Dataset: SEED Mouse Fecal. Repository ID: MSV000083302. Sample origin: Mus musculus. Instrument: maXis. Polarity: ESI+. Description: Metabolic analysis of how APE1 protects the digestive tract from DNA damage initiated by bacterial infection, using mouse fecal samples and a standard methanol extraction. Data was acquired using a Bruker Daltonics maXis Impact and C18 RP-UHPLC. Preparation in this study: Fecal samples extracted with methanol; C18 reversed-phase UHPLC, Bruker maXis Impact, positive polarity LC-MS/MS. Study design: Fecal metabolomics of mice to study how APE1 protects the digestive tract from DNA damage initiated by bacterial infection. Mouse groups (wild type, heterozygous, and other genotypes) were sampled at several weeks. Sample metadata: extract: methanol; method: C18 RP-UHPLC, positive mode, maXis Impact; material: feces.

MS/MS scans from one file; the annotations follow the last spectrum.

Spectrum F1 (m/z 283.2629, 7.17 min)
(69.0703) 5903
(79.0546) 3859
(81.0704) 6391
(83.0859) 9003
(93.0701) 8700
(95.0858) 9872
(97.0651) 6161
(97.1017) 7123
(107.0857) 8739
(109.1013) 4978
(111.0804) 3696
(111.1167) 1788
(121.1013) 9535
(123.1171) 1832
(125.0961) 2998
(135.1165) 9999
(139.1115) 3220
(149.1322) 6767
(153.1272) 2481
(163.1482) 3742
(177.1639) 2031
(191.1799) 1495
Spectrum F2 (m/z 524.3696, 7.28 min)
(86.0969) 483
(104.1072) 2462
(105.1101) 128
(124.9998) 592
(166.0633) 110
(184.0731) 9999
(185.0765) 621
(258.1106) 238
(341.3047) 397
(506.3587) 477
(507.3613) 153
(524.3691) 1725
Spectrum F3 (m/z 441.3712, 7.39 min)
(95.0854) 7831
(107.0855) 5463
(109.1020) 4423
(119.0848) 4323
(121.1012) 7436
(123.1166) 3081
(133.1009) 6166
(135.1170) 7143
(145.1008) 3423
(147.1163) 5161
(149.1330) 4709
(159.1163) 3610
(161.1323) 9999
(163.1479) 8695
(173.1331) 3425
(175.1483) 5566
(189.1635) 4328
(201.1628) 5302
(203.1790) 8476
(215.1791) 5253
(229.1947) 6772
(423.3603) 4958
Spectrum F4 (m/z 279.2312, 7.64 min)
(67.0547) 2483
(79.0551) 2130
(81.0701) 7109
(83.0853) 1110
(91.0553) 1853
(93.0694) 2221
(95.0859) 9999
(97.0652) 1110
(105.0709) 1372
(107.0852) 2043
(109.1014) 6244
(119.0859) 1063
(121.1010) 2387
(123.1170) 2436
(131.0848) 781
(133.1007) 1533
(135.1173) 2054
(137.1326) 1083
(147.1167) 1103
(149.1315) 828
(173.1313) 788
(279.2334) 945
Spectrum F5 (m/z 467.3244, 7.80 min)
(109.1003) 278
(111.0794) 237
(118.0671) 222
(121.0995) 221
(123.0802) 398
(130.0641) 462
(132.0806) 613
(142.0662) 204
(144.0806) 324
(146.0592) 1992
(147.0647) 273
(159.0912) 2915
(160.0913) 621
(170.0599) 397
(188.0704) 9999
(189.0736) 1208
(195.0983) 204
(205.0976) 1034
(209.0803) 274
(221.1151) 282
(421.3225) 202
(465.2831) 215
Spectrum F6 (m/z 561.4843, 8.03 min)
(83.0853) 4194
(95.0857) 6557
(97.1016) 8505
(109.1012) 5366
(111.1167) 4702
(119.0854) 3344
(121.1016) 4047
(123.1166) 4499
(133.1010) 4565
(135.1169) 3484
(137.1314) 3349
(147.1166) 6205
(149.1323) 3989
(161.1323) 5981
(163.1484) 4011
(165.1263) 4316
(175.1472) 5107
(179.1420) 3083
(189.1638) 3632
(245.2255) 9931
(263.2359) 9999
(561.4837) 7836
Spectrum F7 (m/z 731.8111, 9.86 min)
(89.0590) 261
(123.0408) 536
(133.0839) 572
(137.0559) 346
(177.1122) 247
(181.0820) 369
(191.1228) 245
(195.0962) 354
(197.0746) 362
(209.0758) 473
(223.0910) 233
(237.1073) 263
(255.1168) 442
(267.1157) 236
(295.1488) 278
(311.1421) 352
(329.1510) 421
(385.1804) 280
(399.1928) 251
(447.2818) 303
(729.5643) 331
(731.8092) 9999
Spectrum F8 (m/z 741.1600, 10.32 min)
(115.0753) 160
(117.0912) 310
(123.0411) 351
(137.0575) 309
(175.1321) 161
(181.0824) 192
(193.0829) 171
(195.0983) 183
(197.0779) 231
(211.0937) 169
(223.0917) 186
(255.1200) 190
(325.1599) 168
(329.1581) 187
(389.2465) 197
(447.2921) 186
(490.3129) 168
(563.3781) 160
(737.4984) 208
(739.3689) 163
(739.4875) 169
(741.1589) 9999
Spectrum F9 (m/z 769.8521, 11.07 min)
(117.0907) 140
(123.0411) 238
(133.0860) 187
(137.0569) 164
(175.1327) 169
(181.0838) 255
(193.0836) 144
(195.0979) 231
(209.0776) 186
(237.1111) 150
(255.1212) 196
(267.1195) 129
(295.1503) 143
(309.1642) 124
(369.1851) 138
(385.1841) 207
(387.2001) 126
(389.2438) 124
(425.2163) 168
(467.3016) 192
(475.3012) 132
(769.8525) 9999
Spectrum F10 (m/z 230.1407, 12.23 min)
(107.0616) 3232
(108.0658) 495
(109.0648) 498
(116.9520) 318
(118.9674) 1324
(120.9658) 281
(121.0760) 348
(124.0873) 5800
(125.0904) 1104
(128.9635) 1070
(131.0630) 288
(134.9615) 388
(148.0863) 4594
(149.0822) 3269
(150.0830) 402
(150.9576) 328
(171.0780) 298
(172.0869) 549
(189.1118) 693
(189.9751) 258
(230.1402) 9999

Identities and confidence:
F1 (283.2629): Ion formula C18H35O2+; adduct and structure open. Class: Fatty Acyls.
Assigned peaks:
- 153.1272 C10H17O+
- 149.1322 C11H17+
- 139.1115 C9H15O+
- 135.1165 C10H15+
- 125.0961 C8H13O+
- 123.1171 C9H15+
- 121.1013 C9H13+
- 111.1167 C8H15+
- 111.0804 C7H11O+
- 109.1013 C8H13+
- 107.0857 C8H11+
- 97.1017 C7H13+
- 97.0651 C6H9O+
- 95.0858 C7H11+
- 93.0701 C7H9+
- 83.0859 C6H11+
- 81.0704 C6H9+
- 79.0546 C6H7+
- 69.0703 C5H9+
F2 (524.3696): LPC 18:0, C26H54NO7P, [M+H]+; lysophosphatidylcholine by its class-specific fragments.
Assigned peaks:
- 524.3691 C26H55NO7P+ (precursor)
- 506.3587 C26H53NO6P+ loss of H2O
- 184.0731 C5H15NO4P+
- 124.9998 C2H6O4P+
- 104.1072 C5H14NO+
- 86.0969 C5H12N+
F3 (441.3712): Soyaspongenol C, C30H48O2, [M+H]+, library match (level 2). SMILES CC1(C)C=CC2(C)CCC3(C)C(=CCC4C5(C)CCC(O)C(C)(CO)C5CCC43C)C2C1. Compound class: Prenol lipids.
Assigned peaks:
- 423.3603 C30H47O+ loss of H2O
- 229.1947 C17H25+
- 215.1791 C16H23+
- 203.1790 C15H23+
- 201.1628 C15H21+
- 189.1635 C14H21+
- 175.1483 C13H19+
- 173.1331 C13H17+
- 163.1479 C12H19+
- 161.1323 C12H17+
- 159.1163 C12H15+
- 149.1330 C11H17+
- 147.1163 C11H15+
- 145.1008 C11H13+
- 135.1170 C10H15+
- 133.1009 C10H13+
- 123.1166 C9H15+
- 121.1012 C9H13+
- 119.0848 C9H11+
- 109.1020 C8H13+
- 107.0855 C8H11+
- 95.0854 C7H11+
F4 (279.2312): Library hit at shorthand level: FA 18:3 | C18H30O2 | [M+H]+. Belongs to fatty acid.
Assigned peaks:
- 279.2334 C18H31O2+ (precursor)
- 149.1315 C11H17+
- 147.1167 C11H15+
- 137.1326 C10H17+
- 135.1173 C10H15+
- 133.1007 C10H13+
- 131.0848 C10H11+
- 123.1170 C9H15+
- 121.1010 C9H13+
- 119.0859 C9H11+
- 109.1014 C8H13+
- 107.0852 C8H11+
- 105.0709 C8H9+
- 97.0652 C6H9O+
- 95.0859 C7H11+
- 93.0694 C7H9+
- 91.0553 C7H7+
- 83.0853 C6H11+
- 81.0701 C6H9+
- 79.0551 C6H7+
- 67.0547 C5H7+
F5 (467.3244): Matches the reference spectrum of FA 18:2 amide of tryptophan: C29H42N2O3, ion [M+H]+.
Assigned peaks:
- 421.3225 C28H41N2O+ loss of CH2O2
- 205.0976 C11H13N2O2+
- 188.0704 C11H10NO2+
- 170.0599 C11H8NO+
- 159.0912 C10H11N2+
- 146.0592 C9H8NO+
- 144.0806 C10H10N+
- 142.0662 C10H8N+
- 132.0806 C9H10N+
- 130.0641 C9H8N+
F6 (561.4843): Ion formula C36H65O4+; adduct and structure open. Class: Fatty Acyls. Confidence 1.00.
Assigned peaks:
- 561.4837 C36H65O4+ (precursor)
- 263.2359 C18H31O+
- 245.2255 C18H29+
- 189.1638 C14H21+
- 179.1420 C12H19O+
- 175.1472 C13H19+
- 165.1263 C11H17O+
- 163.1484 C12H19+
- 161.1323 C12H17+
- 149.1323 C11H17+
- 147.1166 C11H15+
- 137.1314 C10H17+
- 135.1169 C10H15+
- 133.1010 C10H13+
- 123.1166 C9H15+
- 121.1016 C9H13+
- 119.0854 C9H11+
- 111.1167 C8H15+
- 109.1012 C8H13+
- 97.1016 C7H13+
- 95.0857 C7H11+
- 83.0853 C6H11+
F7 (731.8111): Unassigned.
F8 (741.1600): No annotation.
F9 (769.8521): No confident match or formula.
F10 (230.1407): Ion formula C12H16N5+; adduct and structure open. Class: Diazines. Confidence 1.00.
Assigned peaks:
- 230.1402 C12H16N5+ (precursor)
- 172.0869 C10H10N3+ loss of C2H6N2
- 149.0822 C7H9N4+ loss of C5H7N
- 148.0863 C8H10N3+ loss of C4H6N2
- 124.0873 C6H10N3+
- 121.0760 C7H9N2+
- 107.0616 C6H7N2+
